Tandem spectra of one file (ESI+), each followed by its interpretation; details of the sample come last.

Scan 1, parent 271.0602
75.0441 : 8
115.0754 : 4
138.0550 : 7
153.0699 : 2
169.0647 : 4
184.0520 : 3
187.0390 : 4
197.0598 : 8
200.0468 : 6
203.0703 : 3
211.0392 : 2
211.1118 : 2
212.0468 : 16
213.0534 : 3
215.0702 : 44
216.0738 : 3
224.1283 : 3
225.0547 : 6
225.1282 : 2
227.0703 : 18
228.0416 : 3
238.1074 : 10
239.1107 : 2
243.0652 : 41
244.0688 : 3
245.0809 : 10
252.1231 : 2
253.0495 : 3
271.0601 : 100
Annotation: Ion formula C15H11O5+; adduct and structure open. Confidence 1.00. tR 246 s.
Peak assignments: m/z 271.0601 C15H11O5+ precursor; m/z 253.0495 C15H9O4+ loss of H2O; m/z 243.0652 C14H11O4+ loss of CO; m/z 227.0703 C14H11O3+ loss of CO2; m/z 225.0547 C14H9O3+ loss of CH2O2; m/z 215.0702 C13H11O3+ loss of C2O2; m/z 212.0468 C13H8O3+•; m/z 211.0392 C13H7O3+ loss of C2H4O2; m/z 200.0468 C12H8O3+•; m/z 197.0598 C13H9O2+ loss of C2H2O3; m/z 187.0390 C11H7O3+ loss of C4H4O2; m/z 169.0647 C12H9O+; m/z 153.0699 C12H9+

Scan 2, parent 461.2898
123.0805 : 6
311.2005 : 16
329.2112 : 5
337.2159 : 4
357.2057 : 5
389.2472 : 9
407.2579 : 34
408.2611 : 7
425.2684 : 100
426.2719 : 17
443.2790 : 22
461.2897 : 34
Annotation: Ion formula C27H41O6+; adduct and structure open. Class: Steroids and steroid derivatives. Confidence 0.98. tR 244 s.
Peak assignments: m/z 461.2897 C27H41O6+ precursor; m/z 443.2790 C27H39O5+ loss of H2O; m/z 425.2684 C27H37O4+ loss of 2 H2O; m/z 407.2579 C27H35O3+ loss of 3 H2O; m/z 389.2472 C27H33O2+ loss of H8O4; m/z 357.2057 C22H29O4+; m/z 329.2112 C21H29O3+; m/z 311.2005 C21H27O2+; m/z 123.0805 C8H11O+

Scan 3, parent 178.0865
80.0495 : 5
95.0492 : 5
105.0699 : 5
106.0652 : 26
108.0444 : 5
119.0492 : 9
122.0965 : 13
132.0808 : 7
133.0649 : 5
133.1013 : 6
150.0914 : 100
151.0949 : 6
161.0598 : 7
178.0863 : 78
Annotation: Ion formula C10H12NO2+; adduct and structure open. May be an in-source fragment. Confidence 1.00. tR 245 s.
Peak assignments: m/z 178.0863 C10H12NO2+ precursor; m/z 161.0598 C10H9O2+ loss of NH3; m/z 150.0914 C9H12NO+ loss of CO; m/z 133.0649 C9H9O+ loss of CH3NO; m/z 132.0808 C9H10N+ loss of CH2O2; m/z 122.0965 C8H12N+ loss of C2O2; m/z 119.0492 C8H7O+ loss of C2H5NO; m/z 108.0444 C6H6NO+ loss of C4H6O; m/z 106.0652 C7H8N+ loss of C3H4O2; m/z 105.0699 C8H9+ loss of C2H3NO2; m/z 95.0492 C6H7O+ loss of C4H5NO; m/z 80.0495 C5H6N+ loss of C5H6O2

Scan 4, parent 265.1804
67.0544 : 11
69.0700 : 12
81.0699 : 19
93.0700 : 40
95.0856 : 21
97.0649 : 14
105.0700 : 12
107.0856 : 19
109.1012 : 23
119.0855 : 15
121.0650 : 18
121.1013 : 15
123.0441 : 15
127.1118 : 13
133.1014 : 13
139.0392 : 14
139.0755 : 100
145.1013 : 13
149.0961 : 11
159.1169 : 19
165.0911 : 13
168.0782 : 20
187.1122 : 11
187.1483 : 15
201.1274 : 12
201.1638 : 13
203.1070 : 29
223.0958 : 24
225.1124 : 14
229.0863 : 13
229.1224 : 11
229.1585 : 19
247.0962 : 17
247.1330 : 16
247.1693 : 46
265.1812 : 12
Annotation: Ion formula C16H25O3+; adduct and structure open. Confidence 1.00. tR 242 s.
Peak assignments: m/z 265.1812 C16H25O3+ precursor; m/z 247.1693 C16H23O2+ loss of H2O; m/z 229.1585 C16H21O+ loss of 2 H2O; m/z 203.1070 C13H15O2+ loss of C3H10O; m/z 201.1638 C15H21+ loss of CH2O2 + H2O; m/z 201.1274 C14H17O+ loss of C2H8O2; m/z 187.1483 C14H19+ loss of C2H6O3; m/z 187.1122 C13H15O+ loss of C3H10O2; m/z 168.0782 C9H12O3+•; m/z 165.0911 C10H13O2+; m/z 159.1169 C12H15+; m/z 149.0961 C10H13O+; m/z 145.1013 C11H13+; m/z 139.0755 C8H11O2+; m/z 139.0392 C7H7O3+; m/z 133.1014 C10H13+; m/z 127.1118 C8H15O+; m/z 123.0441 C7H7O2+; m/z 121.0650 C8H9O+; m/z 119.0855 C9H11+; m/z 109.1012 C8H13+; m/z 107.0856 C8H11+; m/z 105.0700 C8H9+; m/z 97.0649 C6H9O+; m/z 95.0856 C7H11+; m/z 93.0700 C7H9+; m/z 81.0699 C6H9+; m/z 69.0700 C5H9+; m/z 67.0544 C5H7+

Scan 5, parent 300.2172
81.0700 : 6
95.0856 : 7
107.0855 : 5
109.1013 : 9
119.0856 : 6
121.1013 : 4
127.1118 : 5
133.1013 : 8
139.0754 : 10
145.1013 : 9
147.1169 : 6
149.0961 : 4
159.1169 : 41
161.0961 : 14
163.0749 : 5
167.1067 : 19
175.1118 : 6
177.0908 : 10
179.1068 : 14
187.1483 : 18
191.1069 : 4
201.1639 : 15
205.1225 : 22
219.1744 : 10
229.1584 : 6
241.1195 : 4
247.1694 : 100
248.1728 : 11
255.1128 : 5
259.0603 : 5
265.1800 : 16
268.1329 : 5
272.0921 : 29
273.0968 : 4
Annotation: Ion C16H30NO4+, likely [M+NH4]+ of C16H26O4; structure open. Confidence 0.98. tR 247 s.
Peak assignments: m/z 265.1800 C16H25O3+ loss of H2O + NH3; m/z 247.1694 C16H23O2+ loss of 2 H2O + NH3; m/z 229.1584 C16H21O+ loss of H9NO3; m/z 219.1744 C15H23O+ loss of CH7NO3; m/z 205.1225 C13H17O2+ loss of C3H13NO2; m/z 201.1639 C15H21+ loss of CH9NO4; m/z 187.1483 C14H19+; m/z 167.1067 C10H15O2+; m/z 163.0749 C10H11O2+; m/z 161.0961 C11H13O+; m/z 159.1169 C12H15+; m/z 149.0961 C10H13O+; m/z 147.1169 C11H15+; m/z 145.1013 C11H13+; m/z 139.0754 C8H11O2+; m/z 133.1013 C10H13+; m/z 127.1118 C8H15O+; m/z 119.0856 C9H11+; m/z 109.1013 C8H13+; m/z 107.0855 C8H11+; m/z 95.0856 C7H11+; m/z 81.0700 C6H9+
Possible structures for C16H26O4 [M+NH4]+ (probability): CC12CCC3C(C)(C)C(O)CC(O)C3(C)C1CC(=O)O2: 0.11; CC12CC(O)C3C(C)(C)C(O)CCC3(C)C1CC(=O)O2: 0.06; none of these: 0.83

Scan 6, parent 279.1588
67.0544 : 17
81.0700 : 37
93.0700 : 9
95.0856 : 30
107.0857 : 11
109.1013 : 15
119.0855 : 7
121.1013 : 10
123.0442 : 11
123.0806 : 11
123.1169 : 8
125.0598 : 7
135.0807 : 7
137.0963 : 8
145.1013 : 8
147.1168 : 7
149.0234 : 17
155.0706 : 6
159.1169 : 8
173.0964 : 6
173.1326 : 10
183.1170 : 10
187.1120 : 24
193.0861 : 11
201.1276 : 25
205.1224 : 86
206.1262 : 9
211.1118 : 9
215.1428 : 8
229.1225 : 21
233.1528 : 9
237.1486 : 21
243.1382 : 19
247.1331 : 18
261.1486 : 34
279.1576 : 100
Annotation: Ion formula C16H23O4+; adduct and structure open. Confidence 0.99. tR 248 s.
Peak assignments: m/z 279.1576 C16H23O4+ precursor; m/z 261.1486 C16H21O3+ loss of H2O; m/z 247.1331 C15H19O3+ loss of CH4O; m/z 243.1382 C16H19O2+ loss of 2 H2O; m/z 237.1486 C14H21O3+ loss of C2H2O; m/z 233.1528 C15H21O2+ loss of CH2O2; m/z 229.1225 C15H17O2+ loss of CH6O2; m/z 215.1428 C15H19O+ loss of CH2O2 + H2O; m/z 211.1118 C15H15O+ loss of CH8O3; m/z 205.1224 C13H17O2+ loss of C3H6O2; m/z 201.1276 C14H17O+ loss of C2H6O3; m/z 193.0861 C11H13O3+ loss of C5H10O; m/z 187.1120 C13H15O+ loss of C3H8O3; m/z 183.1170 C14H15+ loss of C2H8O4; m/z 173.1326 C13H17+; m/z 173.0964 C12H13O+; m/z 159.1169 C12H15+; m/z 155.0706 C8H11O3+; m/z 149.0234 C8H5O3+; m/z 147.1168 C11H15+; m/z 145.1013 C11H13+; m/z 137.0963 C9H13O+; m/z 135.0807 C9H11O+; m/z 125.0598 C7H9O2+; m/z 123.1169 C9H15+; m/z 123.0806 C8H11O+; m/z 123.0442 C7H7O2+; m/z 119.0855 C9H11+; m/z 109.1013 C8H13+; m/z 107.0857 C8H11+; m/z 95.0856 C7H11+; m/z 93.0700 C7H9+; m/z 81.0700 C6H9+; m/z 67.0544 C5H7+

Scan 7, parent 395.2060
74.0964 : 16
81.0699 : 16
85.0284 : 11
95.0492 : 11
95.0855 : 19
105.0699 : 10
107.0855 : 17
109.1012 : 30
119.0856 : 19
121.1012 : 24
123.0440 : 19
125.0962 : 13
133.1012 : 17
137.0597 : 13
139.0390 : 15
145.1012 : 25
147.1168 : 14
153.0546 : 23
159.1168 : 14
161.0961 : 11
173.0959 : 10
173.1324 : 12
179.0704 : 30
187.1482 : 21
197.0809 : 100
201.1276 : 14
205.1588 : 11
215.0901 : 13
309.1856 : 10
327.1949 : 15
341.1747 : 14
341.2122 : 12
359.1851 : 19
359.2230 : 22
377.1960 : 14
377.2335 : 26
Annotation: Best ion formula, uncertain: C21H31O7+. Confidence 0.61. tR 247 s.
Peak assignments: m/z 377.1960 C21H29O6+ loss of H2O; m/z 359.1851 C21H27O5+ loss of 2 H2O; m/z 341.1747 C21H25O4+ loss of 3 H2O; m/z 205.1588 C14H21O+; m/z 201.1276 C14H17O+; m/z 197.0809 C10H13O4+; m/z 187.1482 C14H19+; m/z 179.0704 C10H11O3+; m/z 173.1324 C13H17+; m/z 173.0959 C12H13O+; m/z 161.0961 C11H13O+; m/z 159.1168 C12H15+; m/z 153.0546 C8H9O3+; m/z 147.1168 C11H15+; m/z 145.1012 C11H13+; m/z 139.0390 C7H7O3+; m/z 137.0597 C8H9O2+; m/z 133.1012 C10H13+; m/z 125.0962 C8H13O+; m/z 123.0440 C7H7O2+; m/z 119.0856 C9H11+; m/z 109.1012 C8H13+; m/z 107.0855 C8H11+; m/z 105.0699 C8H9+; m/z 95.0855 C7H11+; m/z 95.0492 C6H7O+; m/z 85.0284 C4H5O2+; m/z 81.0699 C6H9+

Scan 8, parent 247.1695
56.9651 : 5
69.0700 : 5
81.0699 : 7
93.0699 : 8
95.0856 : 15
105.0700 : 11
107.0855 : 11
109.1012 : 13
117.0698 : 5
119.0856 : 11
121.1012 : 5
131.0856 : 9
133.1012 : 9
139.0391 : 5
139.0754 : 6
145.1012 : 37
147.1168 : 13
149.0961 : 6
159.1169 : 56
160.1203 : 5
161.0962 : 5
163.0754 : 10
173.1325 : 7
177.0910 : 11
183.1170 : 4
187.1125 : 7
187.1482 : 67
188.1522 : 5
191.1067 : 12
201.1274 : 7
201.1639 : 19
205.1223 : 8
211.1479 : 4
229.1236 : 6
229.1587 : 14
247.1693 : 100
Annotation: Ion formula C16H23O2+; adduct and structure open. Confidence 1.00. tR 244 s.
Peak assignments: m/z 247.1693 C16H23O2+ precursor; m/z 229.1587 C16H21O+ loss of H2O; m/z 211.1479 C16H19+ loss of 2 H2O; m/z 205.1223 C13H17O2+ loss of C3H6; m/z 201.1639 C15H21+ loss of CH2O2; m/z 201.1274 C14H17O+ loss of C2H6O; m/z 191.1067 C12H15O2+ loss of C4H8; m/z 187.1482 C14H19+ loss of C2H4O2; m/z 187.1125 C13H15O+ loss of C3H8O; m/z 183.1170 C14H15+ loss of C2H8O2; m/z 177.0910 C11H13O2+ loss of C5H10; m/z 173.1325 C13H17+ loss of C3H6O2; m/z 163.0754 C10H11O2+ loss of C6H12; m/z 161.0962 C11H13O+ loss of C5H10O; m/z 159.1169 C12H15+ loss of C4H8O2; m/z 149.0961 C10H13O+ loss of C6H10O; m/z 147.1168 C11H15+; m/z 145.1012 C11H13+; m/z 139.0754 C8H11O2+; m/z 133.1012 C10H13+; m/z 131.0856 C10H11+; m/z 119.0856 C9H11+; m/z 117.0698 C9H9+; m/z 109.1012 C8H13+; m/z 107.0855 C8H11+; m/z 105.0700 C8H9+; m/z 95.0856 C7H11+; m/z 93.0699 C7H9+; m/z 81.0699 C6H9+; m/z 69.0700 C5H9+

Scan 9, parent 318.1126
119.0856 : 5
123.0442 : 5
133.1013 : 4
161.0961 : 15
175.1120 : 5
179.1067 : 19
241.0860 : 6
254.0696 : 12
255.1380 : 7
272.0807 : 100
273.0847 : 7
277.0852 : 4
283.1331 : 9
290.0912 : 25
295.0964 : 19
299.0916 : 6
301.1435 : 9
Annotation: Unknown. tR 243 s.

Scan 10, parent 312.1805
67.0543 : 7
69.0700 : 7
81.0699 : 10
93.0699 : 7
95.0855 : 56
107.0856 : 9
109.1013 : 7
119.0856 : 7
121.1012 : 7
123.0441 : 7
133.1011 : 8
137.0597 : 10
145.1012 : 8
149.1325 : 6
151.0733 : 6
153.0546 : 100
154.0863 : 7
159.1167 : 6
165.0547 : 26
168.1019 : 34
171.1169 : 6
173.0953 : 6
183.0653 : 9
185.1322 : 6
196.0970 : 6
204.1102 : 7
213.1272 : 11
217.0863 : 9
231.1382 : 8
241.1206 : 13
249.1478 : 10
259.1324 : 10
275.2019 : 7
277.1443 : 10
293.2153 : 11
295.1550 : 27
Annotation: Ion formula C16H26NO5+; adduct and structure open. Confidence 1.00. tR 251 s.
Peak assignments: m/z 295.1550 C16H23O5+ loss of NH3; m/z 277.1443 C16H21O4+ loss of H2O + NH3; m/z 259.1324 C16H19O3+ loss of 2 H2O + NH3; m/z 249.1478 C15H21O3+ loss of CH5NO2; m/z 231.1382 C15H19O2+ loss of CH7NO3; m/z 217.0863 C13H13O3+ loss of C3H13NO2; m/z 213.1272 C15H17O+ loss of CH9NO4; m/z 196.0970 C10H14NO3+; m/z 185.1322 C14H17+; m/z 183.0653 C9H11O4+; m/z 171.1169 C13H15+; m/z 168.1019 C9H14NO2+; m/z 165.0547 C9H9O3+; m/z 159.1167 C12H15+; m/z 154.0863 C8H12NO2+; m/z 153.0546 C8H9O3+; m/z 149.1325 C11H17+; m/z 145.1012 C11H13+; m/z 137.0597 C8H9O2+; m/z 133.1011 C10H13+; m/z 123.0441 C7H7O2+; m/z 119.0856 C9H11+; m/z 109.1013 C8H13+; m/z 107.0856 C8H11+; m/z 95.0855 C7H11+; m/z 93.0699 C7H9+; m/z 81.0699 C6H9+; m/z 69.0700 C5H9+; m/z 67.0543 C5H7+

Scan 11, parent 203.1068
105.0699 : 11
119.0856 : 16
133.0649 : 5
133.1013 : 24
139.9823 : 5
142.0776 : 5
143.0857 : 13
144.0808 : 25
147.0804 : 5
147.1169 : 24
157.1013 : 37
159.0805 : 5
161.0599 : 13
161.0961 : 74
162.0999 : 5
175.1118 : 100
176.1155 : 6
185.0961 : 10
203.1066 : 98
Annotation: Ion formula C13H15O2+; adduct and structure open. Confidence 1.00. tR 241 s.
Peak assignments: m/z 203.1066 C13H15O2+ precursor; m/z 185.0961 C13H13O+ loss of H2O; m/z 175.1118 C12H15O+ loss of CO; m/z 161.0961 C11H13O+ loss of C2H2O; m/z 161.0599 C10H9O2+ loss of C3H6; m/z 159.0805 C11H11O+ loss of C2H4O; m/z 157.1013 C12H13+ loss of CH2O2; m/z 147.1169 C11H15+ loss of C2O2; m/z 147.0804 C10H11O+ loss of C3H4O; m/z 143.0857 C11H11+ loss of C2H4O2; m/z 133.1013 C10H13+ loss of C3H2O2; m/z 133.0649 C9H9O+ loss of C4H6O; m/z 119.0856 C9H11+ loss of C4H4O2; m/z 105.0699 C8H9+ loss of C5H6O2

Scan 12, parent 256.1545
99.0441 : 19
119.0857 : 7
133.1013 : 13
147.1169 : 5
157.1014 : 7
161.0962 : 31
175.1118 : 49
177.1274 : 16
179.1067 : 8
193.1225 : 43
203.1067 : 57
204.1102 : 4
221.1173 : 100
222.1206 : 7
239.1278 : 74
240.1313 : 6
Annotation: Level 3: related to the [M+NH4]+ ion of Ambrosic acid, C=C(C(=O)O)C1CC2(C)C(=O)CCC23OC1CC3C, with -C2H2 (-26.0157 Da). Formula C13H18O4, [M+NH4]+. Treat the relationship as a lead only. tR 241 s.
Peak assignments: m/z 239.1278 C13H19O4+ loss of NH3; m/z 221.1173 C13H17O3+ loss of H2O + NH3; m/z 203.1067 C13H15O2+ loss of 2 H2O + NH3; m/z 193.1225 C12H17O2+ loss of CH5NO2; m/z 177.1274 C12H17O+ loss of CH5NO3; m/z 175.1118 C12H15O+ loss of CH7NO3; m/z 161.0962 C11H13O+ loss of C2H9NO3; m/z 157.1014 C12H13+ loss of CH9NO4; m/z 147.1169 C11H15+; m/z 133.1013 C10H13+; m/z 119.0857 C9H11+; m/z 99.0441 C5H7O2+

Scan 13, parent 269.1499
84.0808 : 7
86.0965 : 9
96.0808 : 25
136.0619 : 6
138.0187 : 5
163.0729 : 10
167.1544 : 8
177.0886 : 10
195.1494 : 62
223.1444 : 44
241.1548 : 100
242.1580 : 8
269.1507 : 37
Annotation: Ion C13H21N2O4+, likely [M+H]+ of C13H20N2O4; structure open. Confidence 0.95. tR 241 s.
Peak assignments: m/z 269.1507 C13H21N2O4+ precursor; m/z 241.1548 C12H21N2O3+ loss of CO; m/z 223.1444 C12H19N2O2+ loss of CH2O2; m/z 195.1494 C11H19N2O+ loss of C2H2O3; m/z 167.1544 C10H19N2+; m/z 138.0187 C6H4NO3+; m/z 96.0808 C6H10N+; m/z 86.0965 C5H12N+; m/z 84.0808 C5H10N+
Possible structures for C13H20N2O4 [M+H]+ (probability): Gramipiperazine B, CCC(C)C1NC(=O)C2CCCC(C(=O)O)N2C1=O: 0.25; CC(C)CC1NC(=O)C2CCCC(C(=O)O)N2C1=O (in silico): 0.03; none of these: 0.72

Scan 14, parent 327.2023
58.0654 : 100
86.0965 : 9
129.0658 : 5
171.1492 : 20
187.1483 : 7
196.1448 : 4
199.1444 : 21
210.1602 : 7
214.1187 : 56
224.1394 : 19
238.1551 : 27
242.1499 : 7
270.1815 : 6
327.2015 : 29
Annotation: Ion C15H27N4O4+, likely [M+H]+ of C15H26N4O4; structure open. Class: Carboxylic acids and derivatives. Confidence 0.99. tR 248 s.
Peak assignments: m/z 327.2015 C15H27N4O4+ precursor; m/z 270.1815 C13H24N3O3+ loss of C2H3NO; m/z 242.1499 C11H20N3O3+ loss of C4H7NO; m/z 238.1551 C12H20N3O2+ loss of C3H7NO2; m/z 224.1394 C11H18N3O2+; m/z 214.1187 C9H16N3O3+; m/z 210.1602 C11H20N3O+; m/z 199.1444 C10H19N2O2+; m/z 196.1448 C10H18N3O+; m/z 171.1492 C9H19N2O+; m/z 129.0658 C5H9N2O2+; m/z 86.0965 C5H12N+; m/z 58.0654 C3H8N+

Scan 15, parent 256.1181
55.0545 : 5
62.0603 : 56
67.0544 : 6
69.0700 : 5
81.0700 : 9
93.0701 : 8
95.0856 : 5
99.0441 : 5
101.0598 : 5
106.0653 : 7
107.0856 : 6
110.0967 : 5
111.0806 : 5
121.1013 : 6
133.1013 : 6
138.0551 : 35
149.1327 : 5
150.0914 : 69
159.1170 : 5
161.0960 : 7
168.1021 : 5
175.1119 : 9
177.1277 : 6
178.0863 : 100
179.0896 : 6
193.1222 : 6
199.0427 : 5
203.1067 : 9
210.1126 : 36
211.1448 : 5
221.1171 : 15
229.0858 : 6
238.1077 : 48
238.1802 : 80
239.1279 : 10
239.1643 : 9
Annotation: Ion C12H18NO5+, likely [M+H]+ of C12H17NO5; structure open. Confidence 0.92. tR 247 s.
Peak assignments: m/z 238.1077 C12H16NO4+ loss of H2O; m/z 210.1126 C11H16NO3+ loss of CH2O2; m/z 178.0863 C10H12NO2+ loss of C2H6O3; m/z 168.1021 C9H14NO2+ loss of C3H4O3; m/z 161.0960 C11H13O+ loss of CH5NO4; m/z 150.0914 C9H12NO+; m/z 149.1327 C11H17+; m/z 138.0551 C7H8NO2+; m/z 133.1013 C10H13+; m/z 111.0806 C7H11O+; m/z 110.0967 C7H12N+; m/z 107.0856 C8H11+; m/z 106.0653 C7H8N+; m/z 101.0598 C5H9O2+; m/z 99.0441 C5H7O2+; m/z 95.0856 C7H11+; m/z 93.0701 C7H9+; m/z 81.0700 C6H9+; m/z 69.0700 C5H9+; m/z 67.0544 C5H7+; m/z 62.0603 C2H8NO+; m/z 55.0545 C4H7+

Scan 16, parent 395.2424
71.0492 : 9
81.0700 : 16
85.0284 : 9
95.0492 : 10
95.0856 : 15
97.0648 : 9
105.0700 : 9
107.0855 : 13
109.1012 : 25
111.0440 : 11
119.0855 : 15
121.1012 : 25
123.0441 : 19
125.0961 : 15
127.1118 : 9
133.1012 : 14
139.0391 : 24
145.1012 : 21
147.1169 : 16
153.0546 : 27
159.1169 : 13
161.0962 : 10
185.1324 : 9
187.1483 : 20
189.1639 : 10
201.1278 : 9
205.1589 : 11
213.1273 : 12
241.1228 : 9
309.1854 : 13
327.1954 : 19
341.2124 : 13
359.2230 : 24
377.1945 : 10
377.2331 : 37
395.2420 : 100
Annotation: Ion formula C22H35O6+; adduct and structure open. Class: Prenol lipids. Confidence 0.99. tR 251 s.
Peak assignments: m/z 395.2420 C22H35O6+ precursor; m/z 377.2331 C22H33O5+ loss of H2O; m/z 359.2230 C22H31O4+ loss of 2 H2O; m/z 327.1954 C21H27O3+ loss of CH8O3; m/z 309.1854 C21H25O2+ loss of CH10O4; m/z 213.1273 C15H17O+; m/z 205.1589 C14H21O+; m/z 201.1278 C14H17O+; m/z 189.1639 C14H21+; m/z 187.1483 C14H19+; m/z 185.1324 C14H17+; m/z 161.0962 C11H13O+; m/z 159.1169 C12H15+; m/z 153.0546 C8H9O3+; m/z 147.1169 C11H15+; m/z 145.1012 C11H13+; m/z 139.0391 C7H7O3+; m/z 133.1012 C10H13+; m/z 127.1118 C8H15O+; m/z 125.0961 C8H13O+; m/z 123.0441 C7H7O2+; m/z 119.0855 C9H11+; m/z 111.0440 C6H7O2+; m/z 109.1012 C8H13+; m/z 107.0855 C8H11+; m/z 105.0700 C8H9+; m/z 97.0648 C6H9O+; m/z 95.0856 C7H11+; m/z 95.0492 C6H7O+; m/z 85.0284 C4H5O2+; m/z 81.0700 C6H9+; m/z 71.0492 C4H7O+

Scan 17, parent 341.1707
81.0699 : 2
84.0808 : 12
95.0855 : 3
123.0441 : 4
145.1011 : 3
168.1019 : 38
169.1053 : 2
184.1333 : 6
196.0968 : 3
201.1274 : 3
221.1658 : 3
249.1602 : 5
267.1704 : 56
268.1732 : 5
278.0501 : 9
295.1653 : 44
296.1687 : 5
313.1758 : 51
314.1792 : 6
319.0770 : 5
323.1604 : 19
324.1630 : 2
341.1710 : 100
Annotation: Ion C16H25N2O6+, likely [M+H]+ of C16H24N2O6; structure open. Confidence 0.85. tR 250 s.
Peak assignments: m/z 341.1710 C16H25N2O6+ precursor; m/z 323.1604 C16H23N2O5+ loss of H2O; m/z 313.1758 C15H25N2O5+ loss of CO; m/z 295.1653 C15H23N2O4+ loss of CH2O2; m/z 267.1704 C14H23N2O3+ loss of C2H2O3; m/z 249.1602 C14H21N2O2+ loss of C2H4O4; m/z 221.1658 C13H21N2O+; m/z 201.1274 C14H17O+; m/z 196.0968 C10H14NO3+; m/z 184.1333 C10H18NO2+; m/z 168.1019 C9H14NO2+; m/z 145.1011 C11H13+; m/z 123.0441 C7H7O2+; m/z 95.0855 C7H11+; m/z 84.0808 C5H10N+; m/z 81.0699 C6H9+

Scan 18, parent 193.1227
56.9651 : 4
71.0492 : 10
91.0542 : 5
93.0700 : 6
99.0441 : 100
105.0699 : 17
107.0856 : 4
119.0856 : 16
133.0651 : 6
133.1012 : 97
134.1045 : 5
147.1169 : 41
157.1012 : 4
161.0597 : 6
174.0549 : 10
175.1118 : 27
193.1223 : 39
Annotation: Ion formula C12H17O2+; adduct and structure open. Confidence 1.00. Possibly an in-source product of scan 12. tR 241 s.
Peak assignments: m/z 193.1223 C12H17O2+ precursor; m/z 175.1118 C12H15O+ loss of H2O; m/z 157.1012 C12H13+ loss of 2 H2O; m/z 147.1169 C11H15+ loss of CH2O2; m/z 133.1012 C10H13+ loss of C2H4O2; m/z 133.0651 C9H9O+ loss of C3H8O; m/z 119.0856 C9H11+ loss of C3H6O2; m/z 107.0856 C8H11+ loss of C4H6O2; m/z 105.0699 C8H9+ loss of C4H8O2; m/z 99.0441 C5H7O2+ loss of C7H10; m/z 93.0700 C7H9+; m/z 91.0542 C7H7+; m/z 71.0492 C4H7O+

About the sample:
Species: Alternaria
MS platform: Q Exactive
Sample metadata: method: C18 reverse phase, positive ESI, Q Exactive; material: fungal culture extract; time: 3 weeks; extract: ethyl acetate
Data set: Chemical and Genetic Fungal Diversity
Accession: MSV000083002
